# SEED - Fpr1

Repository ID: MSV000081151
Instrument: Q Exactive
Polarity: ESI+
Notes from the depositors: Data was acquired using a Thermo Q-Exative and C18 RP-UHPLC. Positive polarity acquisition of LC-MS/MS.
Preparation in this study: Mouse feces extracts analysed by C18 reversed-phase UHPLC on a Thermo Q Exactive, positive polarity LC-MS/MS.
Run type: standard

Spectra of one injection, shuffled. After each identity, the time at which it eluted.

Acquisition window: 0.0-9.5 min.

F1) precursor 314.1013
149.0596:256[C9H9O2+ loss of C8H7NO3] 171.9113:36 232.9297:36 238.0856:976[C15H12NO2+ loss of C2H4O3] 239.0904:65 270.1118:146[C16H16NO3+ loss of CO2] 282.0753:683[C16H12NO4+ loss of CH4O] 283.0786:39 296.0909:999[C17H14NO4+ loss of H2O] 297.0945:65 314.1021:66[precursor]
F2) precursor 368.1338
176.1072:477[C11H14NO+ loss of C6H8O7] 194.0811:164[C10H12NO3+ loss of C7H10O5] 204.1016:518[C12H14NO2+ loss of C5H8O6] 212.1068:77[C14H14NO+ loss of C3H8O7] 218.1175:51[C13H16NO2+ loss of C4H6O6] 222.1124:793[C12H16NO3+ loss of C5H6O5] 223.1165:40 228.1021:69[C14H14NO2+ loss of C3H8O6] 232.0971:125[C13H14NO3+ loss of C4H8O5] 246.1131:67[C14H16NO3+ loss of C3H6O5] 250.1062:65[C13H16NO4+ loss of C4H6O4] 256.0965:74[C15H14NO3+ loss of C2H8O5] 274.1070:68[C15H16NO4+ loss of C2H6O4] 288.1235:38 292.1172:900[C15H18NO5+ loss of C2H4O3] 293.1208:117 306.1324:276[C16H20NO5+ loss of CH2O3] 307.1363:40 324.1438:999[C16H22NO6+ loss of CO2] 325.1459:57 350.1233:328[C17H20NO7+ loss of H2O] 368.1336:596[precursor]
F3) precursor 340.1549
58.0655:386[C3H8N+] 73.9203:41 80.9482:177 177.0698:164[C14H9+ loss of C6H13NO4] 193.0645:77[C14H9O+ loss of C6H13NO3] 195.0804:984[C14H11O+ loss of C6H11NO3] 209.0596:563[C14H9O2+ loss of C6H13NO2] 221.0598:729[C15H9O2+ loss of C5H13NO2] 234.2688:55 239.0700:999[C15H11O3+ loss of C5H11NO] 240.0738:66 250.1084:51[C13H16NO4+ loss of C7H6] 300.8019:49 340.1542:110[precursor]
F4) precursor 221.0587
108.0681:36 185.0820:144[C10H9N4+ loss of HCl] 186.0899:412[C10H10N4+•] 187.0934:26 221.0588:999[precursor]
F5) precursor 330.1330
212.1072:50[C14H14NO+ loss of C4H6O4] 240.1017:999[C15H14NO2+ loss of C3H6O3] 241.1045:68 286.1432:535[C17H20NO3+ loss of CO2] 287.1468:58 330.1332:122[precursor]
F6) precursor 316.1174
53.0602:49 59.0353:51 149.0595:626[C9H9O2+ loss of C8H9NO3] 150.0631:125 198.0896:89 232.9285:119 240.1014:999[C15H14NO2+ loss of C2H4O3] 250.9371:111 272.1280:628[C16H18NO3+ loss of CO2] 290.1997:71 316.1182:111[precursor]
F7) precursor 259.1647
101.0599:200[C5H9O2+ loss of C7H14N2O2] 126.0912:250[C7H12NO+ loss of C5H11NO3] 154.0862:999[C8H12NO2+ loss of C4H11NO2] 155.0899:30 182.0806:142[C9H12NO3+ loss of C3H11NO] 194.9436:85 214.1075:505[C10H16NO4+ loss of C2H7N] 228.0654:40
F8) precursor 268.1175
152.1070:308[C9H14NO+ loss of C4H4O4] 178.0866:90[C10H12NO2+ loss of C3H6O3] 188.1069:36 204.1014:210[C12H14NO2+ loss of CH2O2 + H2O] 222.1128:168[C12H16NO3+ loss of CH2O2] 250.1071:999[C13H16NO4+ loss of H2O] 251.1107:96 268.1180:194[precursor]
F9) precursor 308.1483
69.1003:66 126.9349:59 140.0682:75 173.1205:61 192.1018:999[C11H14NO2+ loss of C5H8O3] 218.1170:114[C13H16NO2+ loss of C3H6O3] 232.8842:72 244.0955:65[C14H14NO3+ loss of C2H8O2] 262.1079:70[C14H16NO4+ loss of C2H6O] 272.1277:67[C16H18NO3+ loss of 2 H2O] 285.8792:62 290.1394:122[C16H20NO4+ loss of H2O] 308.1476:665[precursor]
F10) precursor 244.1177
50.0186:44 57.0584:50 87.0442:67[C4H7O2+ loss of C7H11NO3] 98.0599:82[C5H8NO+ loss of C6H10O4] 124.0763:72[C7H10NO+ loss of C4H8O4] 140.0702:251[C7H10NO2+ loss of C4H8O3] 186.0555:63 220.9043:70 226.1072:999[C11H16NO4+ loss of H2O] 244.1199:86[precursor]
F11) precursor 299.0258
65.0389:98[C5H5+] 93.0335:117[C6H5O+] 108.0443:50[C6H6NO+ loss of C4H5N3O2S2] 116.0277:185[C3H6N3S+ loss of C7H5NO3S] 120.0443:228[C7H6NO+ loss of C3H5N3O2S2] 136.0392:231[C7H6NO2+ loss of C3H5N3OS2] 138.0550:81[C7H8NO2+ loss of C3H3N3OS2] 148.0505:260[C7H6N3O+ loss of C3H5NO2S2] 184.0063:999[C7H6NO3S+ loss of C3H5N3S] 185.0095:35 299.0259:389[precursor]
F12) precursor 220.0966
81.8883:9 90.9766:247 118.8710:9 150.0908:9 158.0623:8 174.9849:10 178.0860:32[C10H12NO2+ loss of C2H2O] 192.1018:255[C11H14NO2+ loss of CO] 193.1045:14 196.9399:9 198.0007:9 220.0969:999[precursor]
F13) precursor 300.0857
210.0545:110[C13H8NO2+ loss of C3H6O3] 210.0910:72[C14H12NO+ loss of C2H2O4] 212.1070:262[C14H14NO+ loss of C2O4] 238.0860:727[C15H12NO2+ loss of CH2O3] 256.0966:167[C15H14NO3+ loss of CO2] 282.0755:999[C16H12NO4+ loss of H2O] 283.0776:91 300.0858:551[precursor]
F14) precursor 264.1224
79.8919:19 84.9599:24 160.1117:24[C11H14N+ loss of C3H4O4] 204.0649:36[C11H10NO3+ loss of C3H8O] 206.0813:93[C11H12NO3+ loss of C3H6O] 232.0965:590[C13H14NO3+ loss of CH4O] 233.1001:22 236.0918:296[C12H14NO4+ loss of C2H4] 247.1190:21 264.1227:999[precursor]

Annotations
F1 (314.1013): C17H16NO5+; most likely C17H15NO5 as [M+H]+. No structure assigned. Observed at 125 s.
F2 (368.1338): C17H22NO8+; most likely C17H21NO8 as [M+H]+. No structure assigned. Estimated probability 0.91. Observed at 162 s.
F3 (340.1549): Ion formula C20H22NO4+; adduct and structure open. Observed at 165 s.
F4 (221.0587): C10H10ClN4+; most likely C10H9ClN4 as [M+H]+. No structure assigned. Estimated probability 0.98. Observed at 55 s.
Candidates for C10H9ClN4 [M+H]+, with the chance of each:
  4-N-(6-chloropyridazin-3-yl)benzene-1,4-diamine, Nc1ccc(Nc2ccc(Cl)nn2)cc1 16%
  4-N-(5-chloropyrimidin-2-yl)benzene-1,4-diamine, Nc1ccc(Nc2ncc(Cl)cn2)cc1 4%
  Nc1ccc(Nc2nccc(Cl)n2)cc1 (in silico) 3%
  other 77%
F5 (330.1330): C18H20NO5+; most likely C18H19NO5 as [M+H]+. No structure assigned. Observed at 159 s.
F6 (316.1174): C17H18NO5+; most likely C17H17NO5 as [M+H]+. No structure assigned. Estimated probability 0.86. Observed at 141 s.
F7 (259.1647): Ion formula C12H23N2O4+; adduct and structure open. Estimated probability 0.99. Observed at 99 s.
F8 (268.1175): C13H18NO5+; most likely C13H17NO5 as [M+H]+. No structure assigned. Estimated probability 0.89. Observed at 43 s.
F9 (308.1483): Best ion formula, uncertain: C16H22NO5+. Estimated probability 0.57. Observed at 32 s.
F10 (244.1177): C11H18NO5+; most likely C11H17NO5 as [M+H]+. No structure assigned. Observed at 128 s.
F11 (299.0258): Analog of sulfamethizole (Cc1nnc(NS(=O)(=O)c2ccc(N)cc2)s1); mass difference +27.9949, +CO. Formula C10H10N4O3S2, [M+H]+. Treat the relationship as a lead only. Observed at 169 s.
F12 (220.0966): Ion formula C12H14NO3+; adduct and structure open. Another ion of the same compound would help confirm this. Estimated probability 0.95. Observed at 30 s.
F13 (300.0857): C16H14NO5+; most likely C16H13NO5 as [M+H]+. No structure assigned. Estimated probability 0.91. Observed at 56 s.
F14 (264.1224): C14H18NO4+; most likely C14H17NO4 as [M+H]+. No structure assigned. Estimated probability 0.87. Observed at 168 s.
